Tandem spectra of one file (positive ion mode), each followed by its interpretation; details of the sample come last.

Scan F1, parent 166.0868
+++ (>50%):
103.0543 [C8H7+ loss of CH5NO2] 120.0812
+ (<15%):
104.0581 121.0841 91.0544 [C7H7+ benzyl/tropylium] 107.0499 [C7H7O+ loss of C2H5NO] 93.0700 [C7H9+ (*Cc1ccccc1)]
Result: Putatively Phenylalanine (C9H11NO2, [M+H]+): NC(Cc1ccccc1)C(=O)O. Elutes at 0.6 min.

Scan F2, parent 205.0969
+++ (>50%):
118.0651 [C8H8N+ (*c1c[nH]c2ccccc12)] 146.0599 [C9H8NO+ loss of C2H5NO]
++ (15-50%):
143.0729 144.0802 [C10H10N+ loss of CH3NO2] 115.0545 [C9H7+ loss of C2H6N2O2] 159.0919 [C10H11N2+ tryptophan immonium] 132.0816 [C9H10N+ (*Cc1c[nH]c2ccccc12)] 142.0652 [C10H8N+ loss of CH5NO2] 117.0584 170.0615 [C11H8NO+ loss of H2O + NH3] 130.0656 [C9H8N+ indolylmethyl (quinolinium)]
+ (<15%):
188.0707 [C11H10NO2+ loss of NH3] 147.0620 119.0684 133.0847 145.0830 131.0700 116.0535
Result: Neutral formula C11H12N2O2 ([M+H]+); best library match Tryptophan, SMILES NC(Cc1c[nH]c2ccccc12)C(=O)O. Elutes at 0.7 min.

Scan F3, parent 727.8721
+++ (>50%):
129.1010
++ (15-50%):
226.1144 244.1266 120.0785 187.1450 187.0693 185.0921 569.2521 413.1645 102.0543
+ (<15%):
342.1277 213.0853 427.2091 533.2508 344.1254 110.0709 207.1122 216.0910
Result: Unknown. Elutes at 3.8 min.

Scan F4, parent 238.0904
+++ (>50%):
145.0879 134.0971 [C9H12N+] 107.0852 [C8H11+]
++ (15-50%):
158.0964 [C11H12N+ loss of CH4O2S] 146.0975 [C10H12N+ loss of C2H4O2S] 149.0409 [C9H9S+ loss of C3H7NO2] 192.0851 [C11H14NS+ loss of CH2O2] 238.0892 [precursor] 135.0987 119.0848 [C9H11+] 151.0605 193.0886 159.1037 144.0811 [C10H10N+ loss of C2H6O2S] 130.0652 [C9H8N+] 91.0536 [C7H7+] 131.0733 108.0878
Result: C12H16NO2S+; most likely C12H15NO2S as [M+H]+. No structure assigned. Class: Carboxylic acids and derivatives. Elutes at 4.2 min.
Candidates for C12H15NO2S [M+H]+, with the chance of each: 2-(3,4-dimethylphenyl)-1,3-thiazolidine-4-carboxylic acid, Cc1ccc(C2NC(C(=O)O)CS2)cc1C (16%); 2-(3,5-dimethylphenyl)-1,3-thiazolidine-4-carboxylic acid, Cc1cc(C)cc(C2NC(C(=O)O)CS2)c1 (16%); not listed (68%)

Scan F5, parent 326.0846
+++ (>50%):
326.0850 [precursor] 291.1154
++ (15-50%):
244.0334 [C14H8ClFN+ loss of C4H6N2] 285.0591 [C16H11ClFN2+ loss of C2H3N] 249.0821 [C16H10FN2+ loss of C2H4ClN] 292.1175
+ (<15%):
290.1084 [C18H13FN3+ loss of HCl] 209.0647 250.0903 309.0576 [C18H11ClFN2+ loss of NH3] 208.0558 [C14H7FN+] 223.0783 210.0660 129.0596 311.0573 245.0355 196.0674 232.0489
Result: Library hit: Midazolam; C18H13ClFN3; [M+H]+; Cc1ncc2n1-c1ccc(Cl)cc1C(c1ccccc1F)=NC2. Elutes at 5.0 min.

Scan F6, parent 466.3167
+++ (>50%):
412.2843 [C26H38NO3+ loss of 3 H2O] 337.2538 [C24H33O+] 319.2434 [C24H31+]
++ (15-50%):
209.1327 [C16H17+] 227.1432 [C16H19O+] 199.1489 [C15H19+] 413.2883 338.2579 213.1644 [C16H21+] 158.0821 [C7H12NO3+ (*C(C)CCC(O)=NCC(=O)O)] 227.1789 [C17H23+] 159.1173 [C12H15+] 211.1477 [C16H19+]
+ (<15%):
295.2410 229.1596 [C16H21O+] 320.2448 147.1163 [C11H15+] 225.1639 [C17H21+]
Result: C26H43NO6, seen as [M+H]+. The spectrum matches glycocholic acid, CC(CCC(O)=NCC(=O)O)C1CCC2C3C(O)CC4CC(O)CCC4(C)C3CC(O)C12C (MSI level 2). Elutes at 6.3 min.

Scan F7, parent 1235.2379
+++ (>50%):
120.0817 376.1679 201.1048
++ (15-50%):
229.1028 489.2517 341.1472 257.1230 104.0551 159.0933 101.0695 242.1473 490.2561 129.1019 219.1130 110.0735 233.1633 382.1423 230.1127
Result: No confident match or formula. Elutes at 6.3 min.

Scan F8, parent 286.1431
+++ (>50%):
201.0542 [C12H9O3+ loss of C5H11N]
++ (15-50%):
135.0448 [C8H7O2+] 171.0446 [C11H7O2+] 143.0493 [C10H7O+] 286.1429 [precursor] 115.0539 [C9H7+]
+ (<15%):
173.0600 [C11H9O2+] 159.0452 [C10H7O2+] 134.0971 [C9H12N+] 202.0594 172.0501 144.0529 158.1001 151.1011 174.0667 191.1905 116.0547 146.8650
Result: Formula C17H19NO3, ion [M+H]+. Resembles Piperine (O=C(C=CC=Cc1ccc2c(c1)OCO2)N1CCCCC1) but not peak for peak; possibly an isomer. Elutes at 7.3 min.

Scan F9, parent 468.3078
+++ (>50%):
184.0738 [C5H15NO4P+]
++ (15-50%):
104.1065 [C5H14NO+]
+ (<15%):
468.3095 [precursor] 124.9994 [C2H6O4P+] 185.0751 285.2428 [C17H33O3+] 450.2986 [C22H45NO6P+ loss of H2O] 166.0634 [C5H13NO3P+]
Result: Lipid: LPC 14:0 (C22H46NO7P, [M+H]+). Elutes at 8.0 min.

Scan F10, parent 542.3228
+++ (>50%):
184.0729 [C5H15NO4P+]
++ (15-50%):
104.1064 [C5H14NO+] 542.3213 [precursor]
+ (<15%):
185.0747 124.9992 [C2H6O4P+] 258.1060 524.3080
Result: LPC 20:5, C28H48NO7P, [M+H]+; lysophosphatidylcholine by its class-specific fragments. Elutes at 8.2 min.

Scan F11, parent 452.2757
+++ (>50%):
311.2573 [C19H35O3+]
++ (15-50%):
280.2625 [C18H34NO+] 312.2661
+ (<15%):
155.0105 [C3H8O5P+] 149.1357 198.0517 [C5H13NO5P+] 169.0275 281.2627 199.0367 [C5H12O6P+] 373.1132 111.1135 340.3907 142.0251 124.0091 314.8824 135.1183 [C10H15+] 137.1317 [C10H17+] 262.9602
Result: The ion is C21H43NO7P+. Class: Glycerophospholipids. Elutes at 8.2 min.

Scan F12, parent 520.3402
+++ (>50%):
184.0747
++ (15-50%):
104.1072 [C5H14NO+]
+ (<15%):
520.3405 [precursor] 125.0003 [C2H6O4P+] 185.0769
Result: Lipid: LPC 18:2 (C26H50NO7P, [M+H]+). Elutes at 8.5 min.

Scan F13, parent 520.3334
+++ (>50%):
184.0720
++ (15-50%):
104.1058 [C5H14NO+]
+ (<15%):
520.3322 124.9981 185.0739
Result: C26H51NO7P+; most likely C26H50NO7P as [M+H]+. No structure assigned. Elutes at 8.5 min.

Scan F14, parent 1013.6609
+++ (>50%):
518.3261 104.1082 [C5H14NO+]
++ (15-50%):
459.2527 519.3298 520.3429 496.3432 184.0761 [C12H10NO+]
+ (<15%):
1013.6686 497.3521 460.2535 521.3409 105.1128 120.0823
Result: The ion is C48H100N2NaO14P2+. Elutes at 8.8 min.

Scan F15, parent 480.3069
+++ (>50%):
339.2874 [C21H39O3+]
++ (15-50%):
184.0738 [C5H15NO4P+] 104.1066 [C5H14NO+] 340.2907
+ (<15%):
308.2945 [C20H38NO+] 403.3228 124.9990 [C2H6O4P+] 121.1011 [C9H13+] 385.3073 402.3306 111.1183 [C8H15+] 437.3549 135.1162 [C10H15+] 420.3434 341.2927 464.3515
Result: The ion is C23H47NO7P+. Elutes at 8.9 min.

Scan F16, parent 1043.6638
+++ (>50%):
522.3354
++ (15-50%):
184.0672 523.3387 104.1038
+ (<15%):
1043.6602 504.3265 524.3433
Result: No confident match or formula. Elutes at 9.0 min.

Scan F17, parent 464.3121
+++ (>50%):
292.3006 [C20H38N+] 310.3110 [C20H40NO+]
++ (15-50%):
293.3002
+ (<15%):
390.2775 [C20H41NO4P+ loss of C3H6O2] 311.3120 327.2939 446.3105 155.0089 98.9855 [H4O4P+] 95.0831 135.0305 312.3246 [C20H42NO+] 291.2877 113.0023 305.2712 111.1232 251.0642 321.9159
Result: C23H47NO6P+; most likely C23H46NO6P as [M+H]+. No structure assigned. Elutes at 9.1 min.
Candidates for C23H46NO6P [M+H]+, with the chance of each: CCCCCC=CCC=CCCCCCCCCNCCOP(=O)(O)OCC(O)CO (in silico) (14%); not listed (86%)

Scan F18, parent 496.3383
+++ (>50%):
184.0731 [C5H15NO4P+]
++ (15-50%):
104.1065 [C5H14NO+]
+ (<15%):
125.0003 [C2H6O4P+] 313.2721 [C19H37O3+] 185.0770 493.3136 373.0750 205.1659 259.9808 353.3082 [C22H41O3+] 106.1142 156.1766 186.0761 430.2782 371.1923 125.0239 [C6H5O3+] 204.0542 248.0789
Result: lysophosphatidylcholine; LPC 16:0; C24H50NO7P; [M+H]+. Elutes at 9.3 min.

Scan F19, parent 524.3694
+++ (>50%):
184.0734 [C5H15NO4P+]
++ (15-50%):
104.1066 [C5H14NO+]
+ (<15%):
524.3696 [precursor] 341.3031 [C21H41O3+] 185.0766 506.3606 [C26H53NO6P+ loss of H2O] 124.9992 [C2H6O4P+] 258.1111 342.3058 339.2886 [C21H39O3+]
Result: [M+H]+ of LPC 18:0, C26H54NO7P (rule-based lipid annotation). Elutes at 9.5 min.

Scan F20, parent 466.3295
+++ (>50%):
294.3161 [C20H40N+]
++ (15-50%):
312.3253 [C20H42NO+] 295.3190
+ (<15%):
466.3274 [precursor] 313.3314 155.0105 [C3H8O5P+] 448.3169 [C23H47NO5P+ loss of H2O] 392.2917 [C20H43NO4P+ loss of C3H6O2] 463.2969
Result: C23H49NO6P+; most likely C23H48NO6P as [M+H]+. No structure assigned. Elutes at 9.7 min.
Candidates for C23H48NO6P [M+H]+, with the chance of each: CCCCCCCCC=CCCCCCCCCNCCOP(=O)(O)OCC(O)CO (in silico) (9%); not listed (91%)

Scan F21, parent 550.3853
+++ (>50%):
184.0738 [C5H15NO4P+]
++ (15-50%):
104.1071 [C5H14NO+] 550.3847 [precursor]
+ (<15%):
125.0002 [C2H6O4P+] 185.0749 461.2492 105.1119 109.1019 [C8H13+]
Result: LPC 20:1, C28H56NO7P, [M+H]+; lysophosphatidylcholine by its class-specific fragments. Elutes at 9.7 min.

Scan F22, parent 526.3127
+++ (>50%):
184.0733 [C5H15NO4P+] 341.3051 [C21H41O3+]
++ (15-50%):
155.0113 [C3H8O5P+] 342.3073 104.1064 [C5H14NO+]
+ (<15%):
125.0012 [C2H6O4P+] 354.2998 [C21H40NO3+] 524.3699 173.0208 [C3H10O6P+] 98.9828 343.3094 339.2915 [C21H39O3+] 506.3612 185.0760 106.0497 [C3H8NO3+] 258.1107
Result: Lipid LPS 18:0 (C24H48NO9P, [M+H]+); chains and positions are not fixed. Elutes at 9.8 min.

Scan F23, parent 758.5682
+++ (>50%):
184.0734 [C5H15NO4P+]
++ (15-50%):
184.1025
+ (<15%):
758.5629 [precursor] 225.1187 185.0743 169.1350 232.1173 [C10H18NO5+] 526.9828 633.8823 211.1192 406.8883 414.1699 453.5552 110.0696 330.2395 408.0880 500.2222 653.3878
Result: Fragments are those of a phosphatidylcholine. Mass fits PC 34:2, C42H80NO8P, as [M+H]+. Sum composition; the individual chains are not resolved. Elutes at 10.1 min.

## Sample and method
Species: Homo sapiens
Mass spectrometer: maXis
Method: aqueous extract, maXis
Material: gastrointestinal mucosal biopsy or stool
Data set: Human dataset
